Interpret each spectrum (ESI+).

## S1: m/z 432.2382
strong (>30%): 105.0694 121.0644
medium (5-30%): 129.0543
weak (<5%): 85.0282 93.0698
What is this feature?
Best ion formula, uncertain: C24H34NO6+. (p = 0.85). RT 13.5 min.
Peak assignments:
- 105.0694: C8H9+
- 121.0644: C8H9O+
- 129.0543: C6H9O3+

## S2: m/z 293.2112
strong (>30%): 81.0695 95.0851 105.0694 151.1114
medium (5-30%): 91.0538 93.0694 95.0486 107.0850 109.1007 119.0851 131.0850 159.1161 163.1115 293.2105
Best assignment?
Ion formula C18H29O3+; adduct and structure open. (p = 1.00). RT 13.4 min.
Peak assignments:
- 81.0695: C6H9+
- 91.0538: C7H7+
- 93.0694: C7H9+
- 95.0486: C6H7O+
- 95.0851: C7H11+
- 105.0694: C8H9+
- 107.0850: C8H11+
- 109.1007: C8H13+
- 119.0851: C9H11+
- 131.0850: C10H11+
- 151.1114: C10H15O+
- 159.1161: C12H15+
- 163.1115: C11H15O+
- 293.2105: C18H29O3+ precursor

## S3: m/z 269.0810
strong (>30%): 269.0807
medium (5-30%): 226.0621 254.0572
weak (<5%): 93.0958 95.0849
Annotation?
Ion C16H13O4+, likely [M+H]+ of C16H12O4; structure open. Class: Flavonoids. (p = 0.92). RT 13.5 min.
Peak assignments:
- 226.0621: C14H10O3+•
- 254.0572: C15H10O4+•
- 269.0807: C16H13O4+ precursor
Candidates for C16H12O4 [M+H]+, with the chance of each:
- Tectochrysin, COc1cc(O)c2c(=O)cc(-c3ccccc3)oc2c1, p=0.11
- Trigraecum, COc1cc2c(=O)cc(-c3ccccc3)oc2cc1O, p=0.04
- none of these, p=0.85

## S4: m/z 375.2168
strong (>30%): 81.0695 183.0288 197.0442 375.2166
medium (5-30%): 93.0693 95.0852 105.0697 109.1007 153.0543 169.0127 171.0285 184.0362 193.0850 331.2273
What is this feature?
Ion formula C22H31O5+; adduct and structure open. (p = 0.99). RT 13.5 min.
Peak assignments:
- 81.0695: C6H9+
- 93.0693: C7H9+
- 95.0852: C7H11+
- 105.0697: C8H9+
- 109.1007: C8H13+
- 153.0543: C8H9O3+
- 169.0127: C7H5O5+
- 171.0285: C7H7O5+
- 183.0288: C8H7O5+
- 184.0362: C8H8O5+•
- 193.0850: C11H13O3+
- 197.0442: C9H9O5+
- 375.2166: C22H31O5+ precursor

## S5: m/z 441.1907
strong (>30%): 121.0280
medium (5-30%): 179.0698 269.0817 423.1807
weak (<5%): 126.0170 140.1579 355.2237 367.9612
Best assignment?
Ion formula C25H29O7+; adduct and structure open. (p = 0.97). RT 13.5 min.
Peak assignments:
- 121.0280: C7H5O2+
- 179.0698: C10H11O3+

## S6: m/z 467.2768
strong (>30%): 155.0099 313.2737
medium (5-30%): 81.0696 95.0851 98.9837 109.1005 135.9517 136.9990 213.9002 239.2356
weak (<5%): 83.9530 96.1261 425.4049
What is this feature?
Ion formula C22H44O8P+; adduct and structure open. Class: Glycerophospholipids. (p = 0.95). RT 13.4 min.
Peak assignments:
- 81.0696: C6H9+
- 95.0851: C7H11+
- 98.9837: H4O4P+
- 109.1005: C8H13+
- 136.9990: C3H6O4P+
- 155.0099: C3H8O5P+
- 239.2356: C16H31O+
- 313.2737: C19H37O3+

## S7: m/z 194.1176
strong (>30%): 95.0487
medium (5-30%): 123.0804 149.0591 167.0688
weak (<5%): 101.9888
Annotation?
Ion formula C11H16NO2+; adduct and structure open. (p = 1.00). RT 13.6 min.
Peak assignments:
- 95.0487: C6H7O+ loss of C5H9NO
- 123.0804: C8H11O+ loss of C3H5NO
- 149.0591: C9H9O2+ loss of C2H7N

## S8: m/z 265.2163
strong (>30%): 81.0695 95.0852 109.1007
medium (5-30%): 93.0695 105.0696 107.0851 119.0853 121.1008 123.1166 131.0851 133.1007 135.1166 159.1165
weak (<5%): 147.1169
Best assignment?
Ion formula C17H29O2+; adduct and structure open. (p = 1.00). RT 13.6 min.
Peak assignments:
- 81.0695: C6H9+
- 93.0695: C7H9+
- 95.0852: C7H11+
- 105.0696: C8H9+
- 107.0851: C8H11+
- 109.1007: C8H13+
- 119.0853: C9H11+
- 121.1008: C9H13+
- 123.1166: C9H15+
- 131.0851: C10H11+
- 133.1007: C10H13+
- 135.1166: C10H15+
- 147.1169: C11H15+

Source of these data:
Species: Sorghum bicolor
Acquired on: Orbitrap Fusion
Method: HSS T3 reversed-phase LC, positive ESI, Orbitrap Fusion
Strain: accession PI56
Material: root
Data set: Sorghum Root Metabolomics
